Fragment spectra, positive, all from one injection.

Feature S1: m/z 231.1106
118.0661 6 C8H8N+ loss of C5H7NO2
130.0651 21 C9H8N+ indolylmethyl (quinolinium)
143.0726 53
144.0789 14
146.0594 11 C9H8NO+ loss of C4H7NO
154.0645 16 C11H8N+ loss of C2H7NO2
156.0793 13 C11H10N+ loss of C2H5NO2
157.0870 10
158.0955 100 C11H12N+ loss of C2H3NO2
159.0985 10
167.0716 5
168.0800 34 C12H10N+ loss of CH5NO2
169.0843 6
188.0688 4 C11H10NO2+ loss of C2H5N
Call: Level 2: Tetrahydroharman-3-carboxylic acid | C13H14N2O2 | [M+H]+ | CC1NC(C(=O)O)Cc2c1[nH]c1ccccc21 Regioisomers cannot be ruled out by MS2. Belongs to Alkaloids and derivatives > Harmala alkaloids. tR 196 s.

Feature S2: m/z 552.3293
86.1009 4
104.1087 27
125.0002 4
184.0718 100 C5H15NO4P+
185.0746 6
446.2264 3
464.2388 21 C21H39NO8P+ loss of C5H12O
465.2415 6
518.3270 7
Call: Ion C26H51NO9P+, likely [M+H]+ of C26H50NO9P; structure open. Class: Glycerophospholipids. tR 360 s.

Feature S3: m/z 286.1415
115.0553 26 C9H7+ loss of C8H13NO3
135.0440 34 C8H7O2+ loss of C9H13NO
143.0489 27 C10H7O+ loss of C7H13NO2
144.0522 3
151.0984 4
159.0432 7 C10H7O2+ loss of C7H13NO
171.0429 23 C11H7O2+ loss of C6H13NO
172.0458 3
173.0589 9 C11H9O2+ loss of C6H11NO
201.0526 100 C12H9O3+ loss of C5H11N
202.0562 11
286.1411 11 C17H20NO3+ precursor
Call: C17H19NO3, seen as [M+H]+. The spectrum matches Piperine, O=C(C=CC=Cc1ccc2c(c1)OCO2)N1CCCCC1 (MSI level 2). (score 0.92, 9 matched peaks). tR 373 s.

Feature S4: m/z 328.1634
114.0558 8 C5H8NO2+
125.0715 60 C6H9N2O+
143.0737 8
144.0809 8 C10H10N+ loss of C8H12N2O3
156.0796 8 C11H10N+ loss of C7H12N2O3
158.0955 100 C11H12N+ loss of C7H10N2O3
159.0975 10
168.0795 28 C12H10N+ loss of C6H12N2O3
170.0585 8 C11H8NO+ loss of C7H14N2O2
170.0948 6 C12H12N+ loss of C6H10N2O3
171.0750 39 C7H11N2O3+ loss of C11H11N
184.0736 6 C12H10NO+ loss of C6H12N2O2
185.1053 23 C12H13N2+ loss of C6H9NO3
196.0734 12
Call: Ion C18H22N3O3+, likely [M+H]+ of C18H21N3O3; structure open. Class: Harmala alkaloids. tR 227 s.
Structure candidates for C18H21N3O3 [M+H]+, most likely first: CC1NC(C(=O)N2CCCC2C(=O)O)Cc2c1[nH]c1ccccc21 (in silico) 0.17; other 0.83

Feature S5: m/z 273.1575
130.0656 25 C9H8N+ loss of C7H13NO2
144.0801 69 C10H10N+ loss of C6H11NO2
154.0633 17 C11H8N+ loss of C5H13NO2
156.0792 31 C11H10N+ loss of C5H11NO2
158.0940 17
168.0802 100 C12H10N+ loss of C4H11NO2
169.0836 16
181.0863 16
182.0944 22 C13H12N+ loss of C3H9NO2
196.1104 87 C14H14N+ loss of C2H7NO2
200.1412 43 C14H18N+ loss of C2H3NO2
210.1252 18 C15H16N+ loss of CH5NO2
214.0828 26
256.1318 45 C16H18NO2+ loss of NH3
Call: Ion C16H21N2O2+, likely [M+H]+ of C16H20N2O2; structure open. tR 244 s.
Structure candidates for C16H20N2O2 [M+H]+, most likely first: CC(C)CC1NC(C(=O)O)Cc2c1[nH]c1ccccc21 0.25; CCCCC1NC(C(=O)O)Cc2c1[nH]c1ccccc21 0.06; CC(C)=CCc1[nH]c2ccccc2c1CC(N)C(=O)O 0.04; other 0.65

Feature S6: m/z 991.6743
104.1095 3
184.0715 100 C5H15NO4P+
185.0752 7
459.2455 3
496.3384 50
497.3437 11
518.3230 10
677.3731 4
991.6707 14 C48H101N2O14P2+ precursor
Call: The ion is C48H101N2O14P2+. tR 421 s.

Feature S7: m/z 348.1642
70.0707 6
86.0755 10
87.0823 21
112.0880 7
143.0363 13
144.0443 9 C9H6NO+
159.0307 46
160.0350 6
174.0537 100 C10H8NO2+ loss of C6H14N4O2
175.0575 7
177.0390 12 C7H5N4O2+ loss of C9H17NO2
201.0978 10 C7H13N4O3+ loss of C9H9NO
317.1434 3
348.1676 6 C16H22N5O4+ precursor
Call: Ion C16H22N5O4+, likely [M+H]+ of C16H21N5O4; structure open. Class: Carboxylic acids and derivatives. tR 235 s.

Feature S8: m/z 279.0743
205.0741 100 C14H9N2+ loss of C2H2O3
206.0774 13
233.0688 54 C15H9N2O+ loss of CH2O2
234.0716 7
251.0788 17 C15H11N2O2+ loss of CO
252.0806 3
279.0721 4
Call: Ion C16H11N2O3+, likely [M+H]+ of C16H10N2O3; structure open. tR 321 s.
Structure candidates for C16H10N2O3 [M+H]+, most likely first: 1-(furan-3-yl)-9H-pyrido[3,4-b]indole-3-carboxylic acid, O=C(O)c1cc2c([nH]c3ccccc32)c(-c2ccoc2)n1 0.34; Dehydroxymethylflazine, O=C(O)c1cc2c([nH]c3ccccc32)c(-c2ccco2)n1 0.08; 11-oxo-5,10-dihydroindolo[3,2-b]quinoline-9-carboxylic acid, O=C(O)c1cccc2c1[nH]c1c(=O)c3ccccc3[nH]c12 0.05; O=C(O)c1ccnc2cc(-c3cc4ccccc4o3)[nH]c12 0.04; other 0.49

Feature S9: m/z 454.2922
137.1327 7 C10H17+
140.0715 7 C7H10NO2+
184.0719 18 C5H15NO4P+
239.2355 9 C16H31O+
257.2480 7 C16H33O2+ loss of C5H12NO5P
283.2835 5
313.2710 100 C19H37O3+ loss of C2H8NO4P
314.2760 25
Call: The ion is C21H45NO7P+. Class: Glycerophospholipids. tR 419 s.

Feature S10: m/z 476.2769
91.0567 6
93.0735 6
95.0880 11
109.1020 7 C8H13+
133.1009 6 C10H13+
176.9912 28
195.0009 53
261.2187 7 C18H29O+
285.2401 90 C17H33O3+ loss of C6H10NO4P
286.2416 7
304.2607 14 C20H34NO+ loss of C3H9O6P
335.2562 100 C21H35O3+ loss of C2H8NO4P
336.2591 27
387.1849 13
Call: Level 3: LPE 18:3 | C23H42NO7P | [M+H]+. tR 395 s.

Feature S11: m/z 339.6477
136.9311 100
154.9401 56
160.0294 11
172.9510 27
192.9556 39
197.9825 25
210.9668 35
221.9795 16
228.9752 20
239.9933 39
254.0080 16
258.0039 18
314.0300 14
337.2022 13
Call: Unknown. tR 403 s.

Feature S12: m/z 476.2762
86.0992 3
95.0882 4
104.1092 26
125.0001 10 C2H6O4P+
184.0719 100 C5H15NO4P+
185.0743 4
335.2545 17 C21H35O3+ loss of C2H8NO4P
336.2575 4
462.2921 3
Call: The ion is C23H43NO7P+. Class: Glycerophospholipids. tR 389 s.

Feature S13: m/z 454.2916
95.0882 3
155.0090 4
282.2779 15 C18H36NO+ loss of C3H9O6P
283.2823 4
313.2711 100 C19H37O3+ loss of C2H8NO4P
314.2750 22
315.2784 3
Call: [M+H]+ of LPE 16:0, C21H44NO7P (rule-based lipid annotation). tR 425 s.

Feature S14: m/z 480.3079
85.1041 5
95.0892 5
97.1060 7
121.1028 10 C9H13+
140.0665 14
149.1310 7 C11H17+
184.0697 6
306.2784 6 C20H36NO+ loss of C3H11O6P
308.2899 10
313.2721 37 C19H37O3+ loss of C4H10NO4P
337.2744 10 C21H37O3+ loss of C2H10NO4P
339.2867 100 C21H39O3+ loss of C2H8NO4P
340.2874 18
478.3329 8
Call: The ion is C23H47NO7P+. Class: Glycerophospholipids. tR 429 s.

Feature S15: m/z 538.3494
86.0983 4
104.1088 27
125.0011 4 C2H6O4P+
184.0719 100 C5H15NO4P+
185.0760 8
502.3210 3
520.3377 19 C26H51NO7P+ loss of H2O
521.3399 7
536.3315 5
Call: Ion C26H53NO8P+, likely [M+H]+ of C26H52NO8P; structure open. Class: Glycerophospholipids. tR 369 s.

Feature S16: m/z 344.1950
113.1101 12
143.0723 14
144.0797 15 C10H10N+
158.0956 100 C11H12N+ loss of C8H14N2O3
159.0963 9
168.0771 14 C7H10N3O2+ loss of C12H16O
170.0943 15 C12H12N+ loss of C7H14N2O3
185.1051 16 C12H13N2+ loss of C7H13NO3
187.1087 6 C8H15N2O3+ loss of C11H11N
196.0746 8 C13H10NO+ loss of C6H16N2O2
281.0925 8
291.0729 6
299.1001 6
327.0937 10
Call: Ion C19H26N3O3+, likely [M+H]+ of C19H25N3O3; structure open. tR 248 s.

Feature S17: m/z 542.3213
86.0996 6
104.1087 38
146.9812 21 C2H5NaO4P+
337.2714 13
338.2749 3
483.2470 100 C23H41NaO7P+ loss of C3H9N
484.2503 27
485.2531 4
542.3218 14 C26H50NNaO7P+ precursor
Call: Ion C26H50NNaO7P+, likely [M+Na]+ of C26H50NO7P; structure open. Class: Glycerophospholipids. tR 416 s.

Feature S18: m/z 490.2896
86.0991 5
104.1089 38
146.9811 25 C2H5NaO4P+
285.2395 27 C17H33O3+
286.2432 5
387.1892 3 C17H33NaO6P+ loss of C5H13NO
431.2151 100 C19H37NaO7P+ loss of C3H9N
432.2192 23
490.2895 10 C22H46NNaO7P+ precursor
Call: [M+Na]+ of LPC 14:0, C22H46NO7P; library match, given at the level the spectrum supports. (lysophosphatidylcholine). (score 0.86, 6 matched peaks). tR 392 s.

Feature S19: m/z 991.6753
184.0718 100 C5H15NO4P+
185.0752 6
496.3390 58
497.3417 16
991.6738 15 C48H101N2O14P2+ precursor
Call: The ion is C48H101N2O14P2+. Class: Glycerophospholipids. tR 420 s.

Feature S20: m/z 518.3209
86.0998 5
104.1088 36
146.9812 20 C2H5NaO4P+
184.0720 3
313.2718 21 C19H37O3+
314.2755 5
459.2469 100 C21H41NaO7P+ loss of C3H9N
460.2505 25
461.2529 4
518.3207 13 C24H50NNaO7P+ precursor
Call: [M+Na]+ of LPC 16:0, C24H50NO7P. tR 427 s.

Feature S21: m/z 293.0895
137.0576 11
151.1126 4
157.0188 5
192.0849 7
205.0791 4
219.0894 49 C15H11N2+ loss of C2H2O3
220.0894 9
247.0846 100 C16H11N2O+ loss of CH2O2
248.0876 15
265.0971 14 C16H13N2O2+ loss of CO
275.0849 4
Call: Ion C17H13N2O3+, likely [M+H]+ of C17H12N2O3; structure open. tR 332 s.
Structure candidates for C17H12N2O3 [M+H]+, most likely first: Cc1ccc(-c2nc(C(=O)O)cc3c2[nH]c2ccccc23)o1 (in silico) 0.17; O=C(O)Cc1c2ccccc2n2c1[nH]c(=O)c1ccccc12 0.06; other 0.77

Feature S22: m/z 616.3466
140.0689 5 C7H10NO2+
184.0707 9
220.0342 10
268.0578 4
313.2709 100 C19H37O3+
314.2755 18
337.2686 4
393.9692 5
415.9716 4
455.9857 4
475.9913 6
477.9884 8
540.0049 19
558.0181 11
Call: The ion is C27H55NO12P+. Class: Glycerophospholipids. tR 407 s.

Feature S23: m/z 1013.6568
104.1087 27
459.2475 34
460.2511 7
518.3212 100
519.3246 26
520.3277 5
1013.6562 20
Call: The ion is C48H100N2NaO14P2+. Class: Glycerophospholipids. tR 427 s.

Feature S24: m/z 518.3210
86.1001 6
104.1088 42
146.9815 23 C2H5NaO4P+
184.0716 14
313.2718 23 C19H37O3+
314.2745 5
459.2471 100 C21H41NaO7P+ loss of C3H9N
460.2506 25
461.2524 3
478.3281 3
518.3195 13 C24H50NNaO7P+ precursor
Call: [M+Na]+ of LPC 16:0, C24H50NO7P. tR 428 s.

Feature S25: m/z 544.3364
86.0995 9
104.1082 7 C5H14NO+
121.1004 3
146.9810 100 C2H5NaO4P+
149.1309 5
339.2866 67
340.2890 21
361.2708 3
457.2295 4
483.2458 13
485.2606 60 C23H43NaO7P+ loss of C3H9N
486.2649 20
541.3241 6
544.3332 24 C26H52NNaO7P+ precursor
Call: Ion C26H52NNaO7P+, likely [M+Na]+ of C26H52NO7P; structure open. Class: Glycerophospholipids. tR 431 s.

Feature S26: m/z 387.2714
120.0785 5 C6H11NNa+
178.1187 30 C9H17NNaO+
205.1292 100 C10H18N2NaO+ loss of C10H18N2O
206.1330 21
207.1330 4
385.2445 4
Call: The ion is C20H36N4NaO2+. tR 264 s.

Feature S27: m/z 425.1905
116.0710 21 C5H10NO2+
120.0811 22 C8H10N+
162.0886 10
198.0899 30 C13H12NO+
246.1104 19 C14H16NO3+ loss of C6H13NO5
247.1169 10 C11H19O6+ loss of C9H10N2O2
263.1374 22 C14H19N2O3+ loss of C6H10O5
264.1208 100 C14H18NO4+ loss of C6H11NO4
265.1226 19
341.1472 82 C19H21N2O4+ loss of CH8O4
342.1481 17
389.1692 59 C20H25N2O6+ loss of 2 H2O
390.1707 12
407.1779 11 C20H27N2O7+ loss of H2O
Call: Ion C20H29N2O8+, likely [M+H]+ of C20H28N2O8; structure open. Class: Carboxylic acids and derivatives. tR 205 s.
Structure candidates for C20H28N2O8 [M+H]+, most likely first: O=C(CNC(Cc1ccccc1)C(=O)N1CCCC1C(=O)O)C(O)C(O)C(O)CO (in silico) 0.19; O=C(O)C1CCCN1C(=O)C(Cc1ccccc1)NCC1(O)OC(CO)C(O)C1O (in silico) 0.04; other 0.77

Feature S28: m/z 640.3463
188.0898 6 C8H14NO4+
220.0352 14 C7H11NO5P+
268.0554 4 C8H15NO7P+
337.2713 100 C21H37O3+
338.2756 23
Call: The ion is C29H55NO12P+. Class: Glycerophospholipids. tR 397 s.

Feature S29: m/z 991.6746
104.1089 15
184.0720 22 C5H15NO4P+
478.3281 6
496.3392 100
497.3421 26
498.3457 4
518.3207 4
991.6731 14 C48H101N2O14P2+ precursor
Call: The ion is C48H101N2O14P2+. Class: Glycerophospholipids. tR 428 s.

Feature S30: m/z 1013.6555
86.0995 4
104.1083 6 C5H14NO+
146.9805 11
184.0719 25
313.2720 6
337.2743 4
459.2484 39
460.2498 8
496.3377 12
518.3204 100
519.3250 25
520.3358 17
521.3441 3
1013.6543 12 C48H100N2NaO14P2+ precursor
Call: The ion is C48H100N2NaO14P2+. Class: Glycerophospholipids. tR 420 s.

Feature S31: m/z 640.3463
188.0894 6 C8H14NO4+
220.0356 11 C7H11NO5P+
268.0559 3
286.0649 3
337.2716 100 C21H37O3+
338.2753 23
339.2794 4
Call: The ion is C29H55NO12P+. Class: Glycerophospholipids. tR 398 s.

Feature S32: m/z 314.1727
103.0557 16 C8H7+
104.0610 3
112.0787 4
131.0493 100 C9H7O+ loss of C10H17NO2
132.0533 8
135.0437 5 C8H7O2+ loss of C11H17NO
138.0921 17 C8H12NO+ loss of C11H12O2
161.0590 33 C10H9O2+ loss of C9H15NO
201.0888 3
314.1734 8 C19H24NO3+ precursor
Call: The ion is C19H24NO3+. Class: Benzodioxoles. tR 399 s.

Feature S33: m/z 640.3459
122.0607 11 C7H8NO+
140.0703 11 C7H10NO2+
152.0700 13 C8H10NO2+
170.0801 7 C8H12NO3+
188.0904 43 C8H14NO4+
206.0999 9 C8H16NO5+
220.0353 11 C7H11NO5P+
294.0723 7
337.2719 100 C21H37O3+
338.2754 24
538.2927 16
556.3030 35 C28H47NO8P+ loss of CH8O4
557.3062 10
586.3145 5 C29H49NO9P+ loss of 3 H2O
Call: Ion C29H55NO12P+, likely [M+H]+ of C29H54NO12P; structure open. Class: Glycerophospholipids. tR 403 s.
Structure candidates for C29H54NO12P [M+H]+, most likely first: CCCCCC=CCC=CCCCCCCCC(=O)OCC(O)COP(=O)(O)OCCNCC1(O)OCC(O)C(O)C1O 0.44; CCCCCC=CCC=CCCCCCCCC(=O)OC(CO)COP(=O)(O)OCCNCC1(O)OCC(O)C(O)C1O 0.27; Hexosyl LPE 18:2, CCCCCC=CCC=CCCCCCCCC(=O)OC(CO)COP(=O)(O)OCCNC1OC(CO)C(O)C(O)C1O 0.06; other 0.23

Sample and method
Source given for the study: food metagenome
Mass spectrometer: maXis
Material: food and beverage
Extract: ethanol
Method: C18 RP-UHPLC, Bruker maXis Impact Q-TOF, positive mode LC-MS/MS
Data set: Global Foodomics dataset 3500
Tags: food
